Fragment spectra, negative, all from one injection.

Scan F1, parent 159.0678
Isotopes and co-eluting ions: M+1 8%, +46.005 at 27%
65.015 29 C3HN2-
87.871 27
116.929 44
118.041 28 C6H4N3-
132.057 73 C7H6N3-
159.068 100 precursor
Ion C8H7N4-, likely [M-H]- of C8H8N4; structure open. Confidence 0.98. tR 0.5 min. Energy setting: 77.

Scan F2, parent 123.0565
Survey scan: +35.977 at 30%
40.019 23 C2H2N-
41.015 43
41.999 50 CNO-
58.030 49 C2H4NO-
81.046 100 C4H5N2-
82.030 33 C4H4NO-
123.057 76 precursor
Ion C6H7N2O-, likely [M-H]- of C6H8N2O; structure open. Confidence 0.99. tR 0.4 min. Energy setting: 77.
Candidates for C6H8N2O [M-H]-, with the chance of each: 2-methyl-4-methylidene-1H-pyrimidin-6-one, C=C1CC(=O)NC(C)=N1 17% | N-[(E)-1-cyanoprop-1-en-2-yl]acetamide, CC(=O)NC(C)=CC#N 17% | N-(2H-pyrrol-5-yl)acetamide, CC(=O)NC1=NCC=C1 17% | not listed 49%

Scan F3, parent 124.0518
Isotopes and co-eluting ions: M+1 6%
41.015 100
41.999 11 CNO-
82.030 30 C4H4NO-
82.041 46 C3H4N3-
124.052 28 precursor
Composition C5H6N3O-; not identified further. Confidence 1.00. tR 0.4 min. Energy setting: 77.

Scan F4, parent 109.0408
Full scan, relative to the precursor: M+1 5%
40.019 10 C2H2N-
41.999 16 CNO-
50.004 16 C3N-
58.030 14
65.015 8 C3HN2-
67.030 100 C3H3N2-
68.015 5 C3H2NO-
76.957 3
82.030 22 C4H4NO-
109.041 73 precursor
Ion C5H5N2O-, likely [M-H]- of C5H6N2O; structure open. Confidence 0.99. tR 0.5 min. Energy setting: 77.
Candidates for C5H6N2O [M-H]-, with the chance of each: N-[(Z)-2-cyanoethenyl]acetamide, CC(=O)NC=CC#N 31% | N-(1-cyanoethenyl)acetamide, C=C(C#N)NC(C)=O 8% | not listed 61%

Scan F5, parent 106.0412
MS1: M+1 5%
41.015 58
64.007 2
64.019 6 C4H2N-
65.015 8 C3HN2-
106.041 100 precursor
Ion C5H4N3-, likely [M-H]- of C5H5N3; structure open. Confidence 0.90. tR 0.4 min. Energy setting: 77.
Candidates for C5H5N3 [M-H]-, with the chance of each: 5-ethynyl-1H-imidazol-2-amine, C#Cc1cnc(N)[nH]1 6% | CC(CC#N)=NC#N (in silico) 4% | not listed 90%

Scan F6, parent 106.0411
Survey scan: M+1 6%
41.015 40
64.019 7 C4H2N-
65.015 8 C3HN2-
106.041 100 precursor
Ion C5H4N3-, likely [M-H]- of C5H5N3; structure open. Confidence 0.90. tR 0.5 min. Energy setting: 77.
Candidates for C5H5N3 [M-H]-, with the chance of each: 5-ethynyl-1H-imidazol-2-amine, C#Cc1cnc(N)[nH]1 6% | CC(CC#N)=NC#N (in silico) 4% | not listed 90%

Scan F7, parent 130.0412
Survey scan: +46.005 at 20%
65.015 32 C3HN2-
88.020 6
89.015 10
103.031 6
130.041 100 precursor
Ion C7H4N3-, likely [M-H]- of C7H5N3; structure open. Confidence 0.99. tR 0.4 min. Energy setting: 77.
Candidates for C7H5N3 [M-H]-, with the chance of each: 2-methylprop-1-ene-1,1,3-tricarbonitrile, CC(CC#N)=C(C#N)C#N 13% | 2-(1,3-dihydropyrrol-2-ylidene)propanedinitrile, N#CC(C#N)=C1CC=CN1 4% | Cc1[nH]c(C#N)cc1C#N (in silico) 3% | (4-iminocyclohexa-2,5-dien-1-ylidene)cyanamide, N#CN=C1C=CC(=N)C=C1 3% | not listed 77%

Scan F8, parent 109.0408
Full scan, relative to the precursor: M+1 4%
40.019 5 C2H2N-
41.999 13 CNO-
50.004 14 C3N-
58.030 12
63.046 5
65.015 9 C3HN2-
67.030 100 C3H3N2-
82.030 20 C4H4NO-
99.880 5
109.041 50 precursor
Ion C5H5N2O-, likely [M-H]- of C5H6N2O; structure open. Confidence 0.99. tR 0.4 min. Energy setting: 77.
Candidates for C5H6N2O [M-H]-, with the chance of each: N-[(Z)-2-cyanoethenyl]acetamide, CC(=O)NC=CC#N 31% | N-(1-cyanoethenyl)acetamide, C=C(C#N)NC(C)=O 8% | not listed 61%

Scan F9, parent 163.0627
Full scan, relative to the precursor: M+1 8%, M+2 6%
82.041 44 C3H4N3-
121.052 100 C5H5N4-
136.051 20 C6H6N3O-
163.063 30 precursor
Ion C7H7N4O-, likely [M-H]- of C7H8N4O; structure open. Confidence 0.97. tR 0.5 min. Energy setting: 77.
Candidates for C7H8N4O [M-H]-, with the chance of each: 2,5-dimethyl-1H-[1,2,4]triazolo[1,5-a]pyrimidin-7-one, Cc1cc(=O)n2[nH]c(C)nc2n1 11% | 2-amino-5-methyl-6H-pyrazolo[1,5-a]pyrimidin-7-one, CC1=Nc2cc(N)nn2C(=O)C1 4% | not listed 85%

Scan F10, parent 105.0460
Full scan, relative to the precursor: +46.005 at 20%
40.019 13 C2H2N-
46.988 7
64.019 10 C4H2N-
105.046 100 precursor
Composition C6H5N2-; not identified further. Confidence 0.94. tR 0.4 min. Energy setting: 77.

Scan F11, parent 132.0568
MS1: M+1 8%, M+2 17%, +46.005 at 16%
50.004 9 C3N-
64.019 7 C4H2N-
64.954 7
65.015 11 C3HN2-
67.030 39 C3H3N2-
81.046 11
90.035 8 C6H4N-
91.030 61 C5H3N2-
105.046 22 C6H5N2-
105.116 6
132.057 100 precursor
Composition C7H6N3-; not identified further. Confidence 1.00. tR 0.5 min. Energy setting: 77.

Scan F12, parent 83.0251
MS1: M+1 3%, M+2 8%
40.007 9
40.019 6 C2H2N-
41.015 43
41.999 9 CNO-
68.002 7 C2N2O-•
83.025 100 precursor
Ion C3H3N2O-, likely [M-H]- of C3H4N2O; structure open. Confidence 0.97. tR 0.4 min. Energy setting: 77.
Candidates for C3H4N2O [M-H]-, with the chance of each: N-cyanoacetamide, CC(=O)NC#N 43% | not listed 57%

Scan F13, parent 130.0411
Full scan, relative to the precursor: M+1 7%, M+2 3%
64.007 55 C3N2-•
65.015 53 C3HN2-
130.042 100 precursor
Ion C7H4N3-, likely [M-H]- of C7H5N3; structure open. Likely class: Organonitrogen compounds. Confidence 0.98. tR 0.5 min. Energy setting: 77.
Candidates for C7H5N3 [M-H]-, with the chance of each: 2-methylprop-1-ene-1,1,3-tricarbonitrile, CC(CC#N)=C(C#N)C#N 15% | 2-(1,3-dihydropyrrol-2-ylidene)propanedinitrile, N#CC(C#N)=C1CC=CN1 8% | but-2-ene-1,1,4-tricarbonitrile, N#CCC=CC(C#N)C#N 5% | not listed 72%

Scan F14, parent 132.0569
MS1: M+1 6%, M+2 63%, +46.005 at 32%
40.019 22 C2H2N-
50.004 15 C3N-
65.015 27 C3HN2-
67.030 51 C3H3N2-
81.046 16
90.010 12 C4N3-
91.030 74 C5H3N2-
105.046 41 C6H5N2-
132.057 100 precursor
Composition C7H6N3-; not identified further. Confidence 1.00. tR 0.4 min. Energy setting: 77.

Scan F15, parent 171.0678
65.015 37 C3HN2-
130.041 30 C7H4N3-
171.068 100 precursor
Ion C9H7N4-, likely [M-H]- of C9H8N4; structure open. Confidence 0.96. tR 0.5 min. Energy setting: 77.

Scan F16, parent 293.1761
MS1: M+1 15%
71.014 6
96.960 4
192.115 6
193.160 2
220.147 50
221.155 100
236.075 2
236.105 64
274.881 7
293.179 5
No confident match or formula. tR 0.4 min. Energy setting: 77.

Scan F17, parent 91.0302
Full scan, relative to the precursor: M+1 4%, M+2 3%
40.019 14
50.004 45 C3N-
55.011 5
64.007 11 C3N2-•
64.019 16 C4H2N-
91.030 100 precursor
Composition C5H3N2-; not identified further. Confidence 1.00. tR 0.4 min. Energy setting: 77.

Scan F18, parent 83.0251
40.007 6
40.019 5 C2H2N-
41.015 25
41.999 11 CNO-
65.015 2 C3HN2-
68.002 6 C2N2O-•
83.025 100 precursor
Composition C3H3N2O-; not identified further. Confidence 1.00. tR 0.4 min. Energy setting: 77.

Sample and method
Organism: Escherichia coli
Acquired on: Thermo Orbitrap Exploris 240
Preparation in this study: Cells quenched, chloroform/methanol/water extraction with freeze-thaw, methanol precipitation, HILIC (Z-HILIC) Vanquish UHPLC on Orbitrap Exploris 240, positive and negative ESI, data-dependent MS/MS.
This injection: time: 2 h; dose: 4x MIC; strain: clinical isolate; material: bacterial cell pellet; timepoint: 2h
Project: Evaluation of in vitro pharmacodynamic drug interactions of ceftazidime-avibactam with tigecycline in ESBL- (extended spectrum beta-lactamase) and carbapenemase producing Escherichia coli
